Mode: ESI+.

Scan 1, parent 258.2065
81.070:39 83.086:35 95.086:36 97.101:29 107.086:36 121.101:32 163.148:159[C12H19+ loss of C2H9NO3] 173.133:60[C13H17+ loss of CH11NO3] 180.175:147[C12H22N+ loss of C2H6O3] 181.159:87[C12H21O+ loss of C2H7NO2] 198.185:43[C12H24NO+ loss of C2H4O2] 226.180:999[C13H24NO2+ loss of CH4O] 227.164:20 258.207:44[C14H28NO3+ precursor]
What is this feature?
Likely formula C14H27NO3 ([M+H]+, ion C14H28NO3+). Estimated probability 0.99. Elutes at 17.8 min.
Structure candidates for C14H27NO3 [M+H]+, most likely first: COC(=O)CCCCCCCCCCCC(N)=O (in silico), p=9%; 14-amino-14-oxotetradecanoic acid, NC(=O)CCCCCCCCCCCCC(=O)O (in silico), p=3%; none of these, p=88%

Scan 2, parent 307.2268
105.070:141[C8H9+] 119.086:155[C9H11+] 123.081:107[C8H11O+] 131.086:151[C10H11+] 133.101:180[C10H13+] 145.101:169[C11H13+] 147.117:119[C11H15+] 159.117:160[C12H15+] 163.112:114[C11H15O+] 215.107:127 229.123:121 247.133:172 257.190:156[C18H25O+ loss of CH6O2] 275.128:153 275.201:999[C18H27O2+ loss of CH4O] 289.180:132 289.216:157[C19H29O2+ loss of H2O] 307.227:640[C19H31O3+ precursor]
What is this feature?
The ion is C19H31O3+. Estimated probability 0.99. Elutes at 17.8 min.

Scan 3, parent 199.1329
69.070:588[C5H9+] 71.049:202[C4H7O+] 81.070:226[C6H9+] 83.086:291[C6H11+] 93.070:228[C7H9+] 95.086:250[C7H11+] 97.101:193[C7H13+] 107.086:408[C8H11+ loss of C3H8O3] 111.044:189[C6H7O2+ loss of C5H12O] 111.117:458 121.101:731[C9H13+ loss of C2H6O3] 125.096:398[C8H13O+ loss of C3H6O2] 139.112:589[C9H15O+ loss of C2H4O2] 149.096:207[C10H13O+ loss of CH6O2] 149.133:219 167.107:999[C10H15O2+ loss of CH4O] 167.143:202 199.133:207[C11H19O3+ precursor]
Identity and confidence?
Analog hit: Methyl jasmonate | CCC=CCC1C(=O)CCC1CC(=O)OC | [M+H]+ | delta -26.0157 | -C2H2. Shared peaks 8, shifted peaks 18. That gives C11H18O3 ([M+H]+). Treat the relationship as a lead only. Elutes at 17.9 min.

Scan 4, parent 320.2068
85.028:85[C4H5O2+] 97.101:69[C7H13+] 125.096:213[C8H13O+] 133.101:245[C10H13+] 151.112:128[C10H15O+] 153.091:127[C9H13O2+] 161.096:222[C11H13O+] 179.107:369 189.091:196[C12H13O2+] 203.128:695[C10H19O4+] 207.102:620[C12H15O3+] 211.133:566[C12H19O3+] 225.112:484[C12H17O4+ loss of C3H13NO2] 239.128:999[C13H19O4+ loss of C2H11NO2] 243.159:738[C13H23O4+ loss of C2H7NO2] 257.139:106[C13H21O5+ loss of C2H9NO] 271.154:303[C14H23O5+ loss of CH7NO] 289.165:109[C14H25O6+ loss of CH5N]
What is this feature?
The ion is C15H30NO6+. Estimated probability 1.00. Elutes at 17.9 min.

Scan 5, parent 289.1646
119.086:226[C9H11+] 125.096:228[C8H13O+] 133.101:397[C10H13+] 137.096:262[C9H13O+] 161.096:274[C11H13O+] 165.091:554 179.107:487[C11H15O2+] 189.112:291[C9H17O4+] 189.127:279[C13H17O+] 197.117:371[C11H17O3+ loss of C3H8O3] 207.102:916[C12H15O3+ loss of C2H10O3] 207.138:577[C13H19O2+ loss of CH6O4] 211.133:465[C12H19O3+ loss of C2H6O3] 225.112:350[C12H17O4+ loss of C2H8O2] 228.986:903 229.123:209 239.128:999[C13H19O4+ loss of CH6O2] 239.164:299
Identity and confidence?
Likely formula C14H24O6 ([M+H]+, ion C14H25O6+). Estimated probability 0.95. Elutes at 17.9 min.

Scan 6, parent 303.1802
85.028:140[C4H5O2+] 97.101:178[C7H13+] 113.023:138[C5H5O3+] 125.096:428[C8H13O+] 133.101:503[C10H13+] 151.112:245[C10H15O+] 153.091:182[C9H13O2+] 161.096:403[C11H13O+] 179.107:715 189.091:321[C12H13O2+] 203.128:987[C10H19O4+] 207.102:812[C12H15O3+ loss of C3H12O3] 211.133:879[C12H19O3+ loss of C3H8O3] 219.228:115 225.112:643[C12H17O4+ loss of C3H10O2] 239.128:999[C13H19O4+ loss of C2H8O2] 243.138:113 243.159:587[C13H23O4+ loss of C2H4O2]
What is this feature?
Likely formula C15H26O6 ([M+H]+, ion C15H27O6+). Estimated probability 0.99. Elutes at 17.9 min.

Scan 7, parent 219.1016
81.070:59[C6H9+] 117.070:113[C9H9+] 123.117:88 124.120:232 131.086:65[C10H11+ loss of C3H4O3] 145.065:999[C10H9O+ loss of C3H6O2] 145.101:61[C11H13+ loss of C2H2O3] 147.117:53[C11H15+ loss of C2O3] 152.115:76 159.081:100[C11H11O+ loss of C2H4O2] 159.117:101 169.065:113[C12H9O+ loss of CH6O2] 170.126:131 183.081:116[C13H11O+ loss of 2 H2O] 187.075:357[C12H11O2+ loss of CH4O] 201.091:262[C13H13O2+ loss of H2O] 205.086:72[C12H13O3+ loss of CH2] 219.102:191[C13H15O3+ precursor]
Identity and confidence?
The ion is C13H15O3+. Estimated probability 0.99. Elutes at 17.9 min.

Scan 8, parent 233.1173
119.086:31 131.086:45[C10H11+] 133.101:28 142.078:67 145.101:62[C11H13+ loss of C3H4O3] 156.094:44 157.101:285[C12H13+ loss of C2H4O3] 159.081:120[C11H11O+ loss of C3H6O2] 159.117:47[C12H15+ loss of C2H2O3] 171.117:52[C13H15+ loss of CH2O3] 173.096:193[C12H13O+ loss of C2H4O2] 173.133:75 183.081:215[C13H11O+ loss of CH6O2] 187.112:29 201.091:999[C13H13O2+ loss of CH4O] 215.107:65[C14H15O2+ loss of H2O] 219.102:483[C13H15O3+ loss of CH2] 233.117:319[C14H17O3+ precursor]
Identity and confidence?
The ion is C14H17O3+. Estimated probability 1.00. Elutes at 18.0 min.

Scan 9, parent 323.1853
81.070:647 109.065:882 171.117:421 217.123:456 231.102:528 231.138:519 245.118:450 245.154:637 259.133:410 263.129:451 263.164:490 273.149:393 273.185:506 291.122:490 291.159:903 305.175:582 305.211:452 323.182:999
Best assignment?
Unassigned. Elutes at 18.0 min.

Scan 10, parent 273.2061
95.086:305[C7H11+] 121.101:398[C9H13+] 135.117:266[C10H15+] 143.070:192[C7H11O3+] 145.101:274[C11H13+] 147.117:447[C11H15+] 163.112:454 177.164:307[C13H21+ loss of C2H8O4] 181.122:638 187.148:559[C14H19+ loss of CH10O4] 191.107:387 195.138:206[C12H19O2+ loss of C3H10O2] 199.133:296[C11H19O3+ loss of C4H10O] 205.159:266[C14H21O+ loss of CH8O3] 209.117:506 223.169:999[C14H23O2+ loss of CH6O2] 227.128:501 241.144:244
What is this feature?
Likely formula C15H28O4 ([M+H]+, ion C15H29O4+). Estimated probability 0.99. Elutes at 18.0 min.

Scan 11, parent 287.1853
95.086:139[C7H11+] 107.085:121[C8H11+] 111.044:153[C6H7O2+] 115.039:258[C5H7O3+] 121.101:168[C9H13+] 135.081:128[C9H11O+] 139.039:173[C7H7O3+] 167.034:501 167.107:170[C10H15O2+] 177.091:173 181.159:277[C12H21O+] 195.102:206 199.060:447 209.154:212[C13H21O2+ loss of C2H6O3] 227.107:173 237.149:349[C14H21O3+ loss of CH6O2] 237.185:223 255.159:999[C14H23O4+ loss of CH4O]
What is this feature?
Likely formula C15H26O5 ([M+H]+, ion C15H27O5+). Estimated probability 0.94. Elutes at 18.0 min.

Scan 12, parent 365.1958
173.132:485[C13H17+] 185.132:389[C14H17+] 187.148:946[C14H19+] 227.107:349 227.143:347[C16H19O+] 243.175:999[C17H23O+] 245.154:351[C16H21O2+] 255.138:340[C17H19O2+] 273.112:349 273.149:434[C17H21O3+ loss of C3H8O3] 287.165:828[C18H23O3+ loss of C2H6O3] 305.138:453[C17H21O5+ loss of C3H8O] 305.175:425[C18H25O4+ loss of C2H4O2] 315.159:628[C19H23O4+ loss of CH6O2] 319.190:367[C19H27O4+ loss of CH2O2] 333.170:894[C19H25O5+ loss of CH4O] 347.185:412[C20H27O5+ loss of H2O] 365.194:901[C20H29O6+ precursor]
Best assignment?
Likely formula C20H28O6 ([M+H]+, ion C20H29O6+). Estimated probability 0.91. Elutes at 18.0 min.
Structure candidates for C20H28O6 [M+H]+, most likely first: COC1CC2(CCC3(CCC4OC(=O)C5(C)CCCC3(C)C45)O2)C(=O)O1, p=6%; Penioxalicin, C=C1CC2OC(=O)C(C)C2C(C)(CC(=O)O)C1CCC(C)=C(C)C(=O)O, p=5%; none of these, p=89%

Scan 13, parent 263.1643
133.101:94[C10H13+] 157.102:115[C12H13+] 159.117:97[C12H15+] 161.096:104[C11H13O+] 175.112:107[C12H15O+ loss of C4H8O2] 185.096:157[C13H13O+ loss of C3H10O2] 185.133:102[C14H17+ loss of C2H6O3] 189.091:129[C12H13O2+ loss of C4H10O] 189.128:118[C13H17O+ loss of C3H6O2] 203.107:310[C13H15O2+ loss of C3H8O] 203.143:218[C14H19O+ loss of C2H4O2] 217.123:110[C14H17O2+ loss of C2H6O] 221.154:999[C14H21O2+ loss of C2H2O] 231.102:296 231.138:105[C15H19O2+ loss of CH4O] 235.170:131[C15H23O2+ loss of CO] 245.154:264[C16H21O2+ loss of H2O] 263.164:710[C16H23O3+ precursor]
Annotation?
The ion is C16H23O3+. Estimated probability 1.00. Elutes at 18.0 min.

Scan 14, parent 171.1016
55.055:265[C4H7+] 69.070:502[C5H9+] 81.070:81[C6H9+ loss of C3H6O3] 83.086:999[C6H11+ loss of C3H4O3] 93.070:138[C7H9+ loss of C2H6O3] 97.065:113[C6H9O+ loss of C3H6O2] 97.101:120[C7H13+ loss of C2H2O3] 107.086:160[C8H11+ loss of CH2O2 + H2O] 109.101:80[C8H13+ loss of CH2O3] 111.081:330[C7H11O+ loss of C2H4O2] 111.117:110 125.096:182[C8H13O+ loss of CH2O2] 125.133:87 135.117:188 139.112:102 153.091:136 153.128:190 171.102:223[C9H15O3+ precursor]
Which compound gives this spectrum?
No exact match. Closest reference: FA 13:1;O2 ([M+H-H2O]+ 227.1642), shifted by -56.0626 (-C4H8). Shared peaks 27, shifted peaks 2. Ion formula C9H15O3+. The formula is firmer than the structure. Elutes at 18.1 min.

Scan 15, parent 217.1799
55.055:81[C4H7+] 69.070:207[C5H9+] 81.070:114[C6H9+] 83.086:359[C6H11+] 93.070:146[C7H9+] 95.086:87[C7H11+] 97.065:124[C6H9O+] 97.101:297[C7H13+] 107.086:204[C8H11+] 109.101:106[C8H13+] 111.081:120[C7H11O+] 121.101:144[C9H13+ loss of C3H12O3] 125.096:471 149.133:999[C11H17+ loss of CH8O3] 157.122:321 167.143:624[C11H19O+ loss of CH6O2] 171.102:109 203.128:119
Best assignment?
Level 3: related to the [M+H]+ ion of Dodecanedioic acid, O=C(O)CCCCCCCCCCC(=O)O, with +H2 -O (-13.9793 Da). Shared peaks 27, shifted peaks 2. So [M+H]+ of C12H24O3. Treat the relationship as a lead only. Elutes at 18.1 min.

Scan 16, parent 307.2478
57.070:108[C4H9+] 59.049:999[C3H7O+] 95.086:97[C7H11+] 115.112:232[C7H15O+] 117.091:109[C6H13O2+] 119.086:99[C9H11+] 133.101:95[C10H13+] 145.101:93[C11H13+] 159.117:134[C12H15+] 173.154:214[C10H21O2+] 187.112:127 215.107:92 229.122:98 247.133:139 275.128:119 275.201:390 289.181:100 289.216:119
What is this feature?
Likely formula C16H34O5 ([M+H]+, ion C16H35O5+). Class: Organooxygen compounds. Estimated probability 1.00. Elutes at 18.2 min.

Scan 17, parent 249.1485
119.086:156[C9H11+] 121.101:123[C9H13+] 133.101:137[C10H13+] 147.117:129[C11H15+] 149.060:220 161.096:251[C11H13O+ loss of C4H8O2] 161.133:187[C12H17+ loss of C3H4O3] 171.117:300[C13H15+ loss of C2H6O3] 175.076:203[C11H11O2+ loss of C4H10O] 175.112:228[C12H15O+ loss of C3H6O2] 189.091:299[C12H13O2+ loss of C3H8O] 189.128:999[C13H17O+ loss of C2H4O2] 203.107:159 217.087:154 217.123:859[C14H17O2+ loss of CH4O] 231.138:212[C15H19O2+ loss of H2O] 231.175:141 249.149:721[C15H21O3+ precursor]
Annotation?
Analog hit: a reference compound | CC1C(=O)OC2C1CCC1(C)C(=O)C(=O)C(O)C(C)C21 | [M+H]+ | delta -31.9898 | -O2. (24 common, 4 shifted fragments) So [M+H]+ of C15H20O3. The scaffold is a hypothesis. Elutes at 18.2 min.

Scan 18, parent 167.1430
69.070:185[C5H9+ loss of C6H10O] 79.054:78[C6H7+ loss of C5H12O] 81.070:136[C6H9+ loss of C5H10O] 83.086:217[C6H11+ loss of C5H8O] 93.070:257[C7H9+ loss of C4H10O] 95.086:133[C7H11+ loss of C4H8O] 97.065:126[C6H9O+ loss of C5H10] 107.086:416[C8H11+ loss of C3H8O] 109.101:126[C8H13+ loss of C3H6O] 111.044:100 111.080:114[C7H11O+ loss of C4H8] 121.101:275[C9H13+ loss of C2H6O] 123.117:75[C9H15+ loss of C2H4O] 125.096:75[C8H13O+ loss of C3H6] 139.112:117[C9H15O+ loss of C2H4] 149.096:115 149.133:778[C11H17+ loss of H2O] 167.143:999[C11H19O+ precursor]
Best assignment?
The ion is C11H19O+. Estimated probability 1.00. Possibly an in-source product of scan 15. Elutes at 18.2 min.

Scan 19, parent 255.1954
95.086:188[C7H11+] 107.086:277[C8H11+] 109.101:344[C8H13+] 121.101:345[C9H13+] 135.117:322[C10H15+] 145.101:182 163.112:242 177.127:417[C12H17O+ loss of C3H10O2] 177.164:304[C13H21+ loss of C2H6O3] 179.143:186[C12H19O+ loss of C3H8O2] 191.107:214 191.180:537[C14H23+ loss of CH2O2 + H2O] 195.102:219 195.138:179[C12H19O2+ loss of C3H8O] 205.122:226 219.174:427[C15H23O+ loss of 2 H2O] 223.133:506 237.185:999[C15H25O2+ loss of H2O]
Which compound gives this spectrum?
Likely formula C15H26O3 ([M+H]+, ion C15H27O3+). Estimated probability 0.93. Elutes at 18.2 min.

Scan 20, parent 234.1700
83.086:121[C6H11+] 93.070:42[C7H9+] 97.101:236[C7H13+] 107.086:54[C8H11+] 121.101:40[C9H13+] 125.096:655[C8H13O+] 139.112:41[C9H15O+ loss of C2H9NO3] 149.133:299 157.122:999[C9H17O2+ loss of C2H7NO2] 167.143:360 171.102:56[C9H15O3+ loss of C2H9NO] 185.117:103[C10H17O3+ loss of CH7NO] 185.154:120 199.170:77 203.128:585[C10H19O4+ loss of CH5N] 217.107:51 217.144:55[C11H21O4+ loss of NH3] 217.180:49
Identity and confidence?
Likely formula C11H20O4 ([M+NH4]+, ion C11H24NO4+). Estimated probability 0.94. Elutes at 18.2 min.

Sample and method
Source given for the study: environmental samples
Preparation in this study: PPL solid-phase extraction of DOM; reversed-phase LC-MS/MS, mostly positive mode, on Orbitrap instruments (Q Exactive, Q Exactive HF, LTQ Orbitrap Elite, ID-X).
Method: laboratory 24
Material: algae extract 45% in marine DOM
Extract: PPL solid-phase extraction
Study: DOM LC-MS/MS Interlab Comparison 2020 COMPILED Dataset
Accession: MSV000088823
